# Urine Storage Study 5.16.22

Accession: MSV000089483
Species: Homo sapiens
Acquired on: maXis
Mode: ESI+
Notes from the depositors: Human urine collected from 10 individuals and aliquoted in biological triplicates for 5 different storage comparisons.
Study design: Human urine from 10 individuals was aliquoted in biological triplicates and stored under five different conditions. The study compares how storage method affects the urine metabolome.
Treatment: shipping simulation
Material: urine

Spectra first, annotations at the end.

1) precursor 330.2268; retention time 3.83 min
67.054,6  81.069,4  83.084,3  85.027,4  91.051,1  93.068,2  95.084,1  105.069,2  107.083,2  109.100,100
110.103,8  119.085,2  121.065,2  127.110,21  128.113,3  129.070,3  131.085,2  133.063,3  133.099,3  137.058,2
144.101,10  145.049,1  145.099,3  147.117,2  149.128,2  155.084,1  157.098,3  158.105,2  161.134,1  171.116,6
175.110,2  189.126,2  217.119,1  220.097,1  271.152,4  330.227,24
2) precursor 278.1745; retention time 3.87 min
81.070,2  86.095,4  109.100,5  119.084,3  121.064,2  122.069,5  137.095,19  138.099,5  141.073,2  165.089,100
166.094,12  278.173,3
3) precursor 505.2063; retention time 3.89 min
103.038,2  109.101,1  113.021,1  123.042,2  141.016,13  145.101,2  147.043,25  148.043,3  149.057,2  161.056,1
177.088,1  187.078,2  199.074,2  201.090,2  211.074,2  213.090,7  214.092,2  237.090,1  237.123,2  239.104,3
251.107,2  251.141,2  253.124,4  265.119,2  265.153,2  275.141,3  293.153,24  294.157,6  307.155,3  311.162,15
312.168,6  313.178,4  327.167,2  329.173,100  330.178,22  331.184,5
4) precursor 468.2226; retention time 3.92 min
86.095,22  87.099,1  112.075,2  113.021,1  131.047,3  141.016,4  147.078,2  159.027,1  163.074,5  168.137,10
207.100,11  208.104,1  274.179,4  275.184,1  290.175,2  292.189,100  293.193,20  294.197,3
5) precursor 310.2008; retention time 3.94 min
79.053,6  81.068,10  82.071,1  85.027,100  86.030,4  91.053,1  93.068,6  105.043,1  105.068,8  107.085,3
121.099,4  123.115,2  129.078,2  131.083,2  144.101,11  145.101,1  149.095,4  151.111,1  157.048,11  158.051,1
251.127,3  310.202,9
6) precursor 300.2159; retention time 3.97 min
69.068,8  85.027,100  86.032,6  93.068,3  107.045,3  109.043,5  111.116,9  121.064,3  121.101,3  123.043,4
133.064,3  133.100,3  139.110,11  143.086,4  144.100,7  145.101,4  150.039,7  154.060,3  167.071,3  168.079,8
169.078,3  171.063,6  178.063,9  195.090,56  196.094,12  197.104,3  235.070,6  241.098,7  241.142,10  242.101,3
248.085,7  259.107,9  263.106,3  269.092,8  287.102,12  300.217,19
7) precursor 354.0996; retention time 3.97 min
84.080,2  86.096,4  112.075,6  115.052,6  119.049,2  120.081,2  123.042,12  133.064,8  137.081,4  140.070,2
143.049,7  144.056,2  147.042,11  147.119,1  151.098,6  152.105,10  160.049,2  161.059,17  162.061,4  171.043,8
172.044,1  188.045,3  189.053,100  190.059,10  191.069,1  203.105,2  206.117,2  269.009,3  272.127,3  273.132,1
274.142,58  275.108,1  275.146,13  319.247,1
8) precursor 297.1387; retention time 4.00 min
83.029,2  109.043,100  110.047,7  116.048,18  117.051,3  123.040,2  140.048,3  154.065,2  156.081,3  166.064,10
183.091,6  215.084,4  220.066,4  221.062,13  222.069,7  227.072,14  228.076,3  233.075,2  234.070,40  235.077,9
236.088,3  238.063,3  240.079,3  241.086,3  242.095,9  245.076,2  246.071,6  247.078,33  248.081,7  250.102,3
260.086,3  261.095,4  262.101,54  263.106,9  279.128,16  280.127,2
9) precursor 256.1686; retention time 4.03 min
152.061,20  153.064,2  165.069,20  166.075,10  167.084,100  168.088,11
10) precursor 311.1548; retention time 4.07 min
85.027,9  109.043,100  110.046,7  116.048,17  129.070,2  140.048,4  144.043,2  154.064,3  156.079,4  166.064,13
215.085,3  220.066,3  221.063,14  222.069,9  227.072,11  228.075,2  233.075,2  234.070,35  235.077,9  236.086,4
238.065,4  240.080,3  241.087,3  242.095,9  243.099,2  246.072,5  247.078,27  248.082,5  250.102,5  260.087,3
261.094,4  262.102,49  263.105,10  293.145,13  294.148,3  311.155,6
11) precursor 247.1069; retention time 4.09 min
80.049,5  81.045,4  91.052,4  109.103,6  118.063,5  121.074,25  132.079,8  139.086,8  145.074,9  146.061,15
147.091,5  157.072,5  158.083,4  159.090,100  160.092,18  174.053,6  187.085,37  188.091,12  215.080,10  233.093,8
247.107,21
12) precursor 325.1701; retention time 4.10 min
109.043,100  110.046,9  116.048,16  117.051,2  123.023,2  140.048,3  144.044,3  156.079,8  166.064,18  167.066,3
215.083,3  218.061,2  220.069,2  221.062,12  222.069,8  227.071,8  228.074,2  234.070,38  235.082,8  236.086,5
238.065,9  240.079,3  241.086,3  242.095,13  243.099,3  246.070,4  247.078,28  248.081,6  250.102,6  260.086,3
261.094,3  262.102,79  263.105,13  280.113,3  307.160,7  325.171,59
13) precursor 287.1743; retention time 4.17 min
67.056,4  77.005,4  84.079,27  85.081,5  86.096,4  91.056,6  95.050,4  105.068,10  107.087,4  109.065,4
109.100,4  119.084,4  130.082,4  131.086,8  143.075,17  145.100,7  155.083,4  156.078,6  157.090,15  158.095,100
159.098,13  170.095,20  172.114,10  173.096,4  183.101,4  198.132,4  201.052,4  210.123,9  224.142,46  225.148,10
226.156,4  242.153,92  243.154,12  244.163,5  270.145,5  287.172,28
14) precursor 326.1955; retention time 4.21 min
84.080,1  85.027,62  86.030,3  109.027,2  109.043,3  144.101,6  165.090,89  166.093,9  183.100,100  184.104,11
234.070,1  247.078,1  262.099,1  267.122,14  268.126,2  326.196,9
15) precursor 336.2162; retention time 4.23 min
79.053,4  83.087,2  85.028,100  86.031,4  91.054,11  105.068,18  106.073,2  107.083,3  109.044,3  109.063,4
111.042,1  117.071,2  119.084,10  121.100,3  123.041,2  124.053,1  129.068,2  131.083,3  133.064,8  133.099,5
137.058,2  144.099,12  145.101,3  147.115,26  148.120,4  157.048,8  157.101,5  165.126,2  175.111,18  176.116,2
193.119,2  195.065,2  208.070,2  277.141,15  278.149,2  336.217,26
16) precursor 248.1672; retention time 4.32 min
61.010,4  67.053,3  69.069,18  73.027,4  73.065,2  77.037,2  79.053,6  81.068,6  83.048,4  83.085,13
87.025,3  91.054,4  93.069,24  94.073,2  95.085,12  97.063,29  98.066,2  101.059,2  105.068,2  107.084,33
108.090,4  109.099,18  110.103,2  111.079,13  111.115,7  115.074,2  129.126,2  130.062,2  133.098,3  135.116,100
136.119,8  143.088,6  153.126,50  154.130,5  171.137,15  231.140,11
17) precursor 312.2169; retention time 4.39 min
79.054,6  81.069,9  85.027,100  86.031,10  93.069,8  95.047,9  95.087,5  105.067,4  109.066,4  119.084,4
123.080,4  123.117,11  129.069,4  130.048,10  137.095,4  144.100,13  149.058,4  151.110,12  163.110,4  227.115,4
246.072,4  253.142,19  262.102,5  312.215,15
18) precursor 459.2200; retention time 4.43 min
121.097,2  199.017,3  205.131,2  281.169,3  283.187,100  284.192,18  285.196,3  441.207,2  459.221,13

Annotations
1 (330.2268): The ion is C17H32NO5+. Confidence 0.91.
Peak assignments: 330.227 C17H32NO5+ precursor; 171.116 C13H15+; 144.101 C7H14NO2+; 127.110 C8H15O+; 109.100 C8H13+; 85.027 C4H5O2+; 67.054 C5H7+
2 (278.1745): The ion is C16H24NO3+. Confidence 1.00.
Peak assignments: 278.173 C16H24NO3+ precursor; 165.089 C10H13O2+; 137.095 C9H13O+; 109.100 C8H13+
3 (505.2063): C26H33O10+; most likely C26H32O10 as [M+H]+. No structure assigned. Confidence 0.93.
Peak assignments: 329.173 C20H25O4+; 313.178 C20H25O3+; 311.162 C20H23O3+; 213.090 C14H13O2+; 147.043 C9H7O2+; 141.016 C6H5O4+
4 (468.2226): C23H34NO9+; most likely C23H33NO9 as [M+H]+. No structure assigned. Confidence 0.92.
Peak assignments: 292.189 C17H26NO3+; 207.100 C12H15O3+; 168.137 C10H18NO+; 163.074 C10H11O2+; 141.016 C6H5O4+; 86.095 C5H12N+
Possible structures for C23H33NO9 [M+H]+ (probability): COc1cc(CCCCC(=O)N2CCCCC2)ccc1OC1OC(C(=O)O)C(O)C(O)C1O (in silico): 20%; not listed: 80%
5 (310.2008): Level 3: CAR 10:3 | C17H27NO4 | [M+H]+.
Peak assignments: 310.202 C17H28NO4+ precursor; 157.048 C7H9O4+; 144.101 C7H14NO2+; 121.099 C9H13+; 105.068 C8H9+; 93.068 C7H9+; 85.027 C4H5O2+; 81.068 C6H9+; 79.053 C6H7+
6 (300.2159): Level 3: CAR 9:1 | C16H29NO4 | [M+H]+.
Peak assignments: 300.217 C16H30NO4+ precursor; 241.142 C13H21O4+ (C3H9N lost); 171.063 C8H11O4+; 139.110 C9H15O+; 111.116 C8H15+; 85.027 C4H5O2+; 69.068 C5H9+
7 (354.0996): C16H20NO6S+; most likely C16H19NO6S as [M+H]+. No structure assigned.
Peak assignments: 274.142 C16H20NO3+ (SO3 lost); 189.053 C11H9O3+; 171.043 C11H7O2+; 161.059 C10H9O2+; 152.105 C9H14NO+; 147.042 C9H7O2+; 143.049 C10H7O+; 133.064 C9H9O+; 123.042 C7H7O2+; 112.075 C6H10NO+; 86.096 C5H12N+
Possible structures for C16H19NO6S [M+H]+ (probability): O=C(C=CC=Cc1ccc(O)c(OS(=O)(=O)O)c1)N1CCCCC1 (in silico): 8%; O=C(C=CC=Cc1ccc(OS(=O)(=O)O)c(O)c1)N1CCCCC1 (in silico): 7%; not listed: 85%
8 (297.1387): Neutral formula C18H17FN2O ([M+H]+); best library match Didesmethyl-citalopram, SMILES N#Cc1ccc2c(c1)COC2(CCCN)c1ccc(F)cc1.
Peak assignments: 279.128 C18H16FN2+ (H2O lost); 262.101 C18H13FN+ (H2O + NH3 lost); 250.102 C17H13FN+ (CH5NO lost); 247.078 C17H10FN+•; 242.095 C15H13FNO+ (C3H5N lost); 240.079 C15H11FNO+ from *C1(c2ccc(F)cc2)OCc2cc(C#N)ccc21; 238.063 C15H9FNO+ from *C1(c2ccc(F)cc2)OCc2cc(C#N)ccc21; 234.070 C16H9FN+ (C2H9NO lost); 233.075 C17H10F+ (CH8N2O lost); 227.072 C14H10FNO+•; 222.069 C15H9FN+ (C3H9NO lost); 221.062 C15H8FN+•; 166.064 C12H8N+; 156.081 C8H11FNO+; 140.048 C10H6N+; 116.048 C8H6N+; 109.043 C7H6F+ fluorobenzyl; 83.029 C5H4F+
9 (256.1686): The ion is C17H22NO+. Class: Benzene and substituted derivatives. Confidence 1.00.
Peak assignments: 167.084 C13H11+ (C4H11NO lost); 152.061 C12H8+•
10 (311.1548): [M+H]+ of N-desmethyl-citalopram (C19H19FN2O); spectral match. CNCCCC1(c2ccc(F)cc2)OCc2cc(C#N)ccc21 No standard was run, so an isomer is possible.
Peak assignments: 311.155 C19H20FN2O+ precursor; 250.102 C17H13FN+ (C2H7NO lost); 247.078 C17H10FN+•; 242.095 C15H13FNO+ (C4H7N lost); 240.080 C15H11FNO+ from *C1(c2ccc(F)cc2)OCc2cc(C#N)ccc21; 238.065 C15H9FNO+ from *C1(c2ccc(F)cc2)OCc2cc(C#N)ccc21; 236.086 C16H11FN+ (C3H9NO lost); 234.070 C16H9FN+ (C3H11NO lost); 233.075 C17H10F+ (C2H10N2O lost); 227.072 C14H10FNO+•; 222.069 C15H9FN+ (C4H11NO lost); 221.063 C15H8FN+•; 156.079 C11H10N+; 154.064 C11H8N+; 140.048 C10H6N+; 116.048 C8H6N+; 109.043 C7H6F+ fluorobenzyl
11 (247.1069): C13H15N2O3+; most likely C13H14N2O3 as [M+H]+. No structure assigned.
Peak assignments: 247.107 C13H15N2O3+ precursor; 215.080 C12H11N2O2+ (CH4O lost); 187.085 C11H11N2O+ (C2H4O2 lost); 174.053 C10H8NO2+ (C3H7NO lost); 159.090 C10H11N2+ (C3H4O3 lost); 147.091 C9H11N2+; 145.074 C9H9N2+; 139.086 C7H11N2O+; 132.079 C9H10N+; 118.063 C8H8N+; 81.045 C4H5N2+; 80.049 C5H6N+
12 (325.1701): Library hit: Citalopram; C20H21FN2O; [M+H]+; CN(C)CCCC1(c2ccc(F)cc2)OCc2cc(C#N)ccc21. (Benzenoids > Benzene and substituted derivatives).
Peak assignments: 325.171 C20H22FN2O+ precursor; 262.102 C18H13FN+ (C2H9NO lost); 247.078 C17H10FN+•; 242.095 C15H13FNO+ (C5H9N lost); 240.079 C15H11FNO+ from *C1(c2ccc(F)cc2)OCc2cc(C#N)ccc21; 238.065 C15H9FNO+ from *C1(c2ccc(F)cc2)OCc2cc(C#N)ccc21; 222.069 C15H9FN+; 221.062 C15H8FN+•; 215.083 C17H11+; 166.064 C12H8N+; 156.079 C11H10N+; 144.044 C9H6NO+; 140.048 C10H6N+; 116.048 C8H6N+; 109.043 C7H6F+ fluorobenzyl
13 (287.1743): The ion is C17H23N2O2+. Class: Carboxylic acids and derivatives. Confidence 0.99.
Peak assignments: 287.172 C17H23N2O2+ precursor; 270.145 C17H20NO2+ (NH3 lost); 242.153 C16H20NO+ (CH3NO lost); 225.148 C16H19N+•; 224.142 C16H18N+ (CH5NO2 lost); 170.095 C12H12N+; 158.095 C11H12N+; 145.100 C11H13+; 119.084 C9H11+; 109.100 C8H13+; 109.065 C7H9O+; 105.068 C8H9+; 84.079 C5H10N+
14 (326.1955): Fragments are those of a acylcarnitine. Mass fits CAR 10:3;O, C17H27NO5, as [M+H]+. Only the carbons, unsaturation and extra oxygens of the chain are known.
Peak assignments: 326.196 C17H28NO5+ precursor; 267.122 C14H19O5+ (C3H9N lost); 183.100 C10H15O3+; 165.090 C10H13O2+; 144.101 C7H14NO2+; 85.027 C4H5O2+
15 (336.2162): The ion is C19H30NO4+. Class: Fatty Acyls.
Peak assignments: 336.217 C19H30NO4+ precursor; 277.141 C16H21O4+ (C3H9N lost); 175.111 C12H15O+; 157.101 C12H13+; 157.048 C7H9O4+; 147.115 C11H15+; 133.064 C9H9O+; 119.084 C9H11+; 105.068 C8H9+; 91.054 C7H7+; 85.028 C4H5O2+; 79.053 C6H7+
16 (248.1672): The ion is C12H26NO2S+. Another ion of the same compound would help confirm this.
Peak assignments: 231.140 C12H23O2S+ (NH3 lost); 171.137 C10H19O2+ (C2H7NS lost); 153.126 C10H17O+ (C2H9NOS lost); 143.088 C8H15S+; 135.116 C10H15+; 111.115 C8H15+; 111.079 C7H11O+; 109.099 C8H13+; 107.084 C8H11+; 97.063 C6H9O+; 95.085 C7H11+; 93.069 C7H9+; 83.085 C6H11+; 81.068 C6H9+; 79.053 C6H7+; 69.069 C5H9+
17 (312.2169): [M+H]+ of CAR 10:2, C17H29NO4 (rule-based lipid annotation).
Peak assignments: 312.215 C17H30NO4+ precursor; 253.142 C14H21O4+ (C3H9N lost); 163.110 C11H15O+; 151.110 C10H15O+; 144.100 C7H14NO2+; 130.048 C5H8NO3+; 129.069 C10H9+; 119.084 C9H11+; 95.047 C6H7O+; 93.069 C7H9+; 85.027 C4H5O2+; 81.069 C6H9+; 79.054 C6H7+
18 (459.2200): C20H36NaO10+; most likely C20H36O10 as [M+Na]+. No structure assigned. Class: Fatty Acyls. Confidence 0.97.
Peak assignments: 459.221 C20H36NaO10+ precursor; 283.187 C16H27O4+
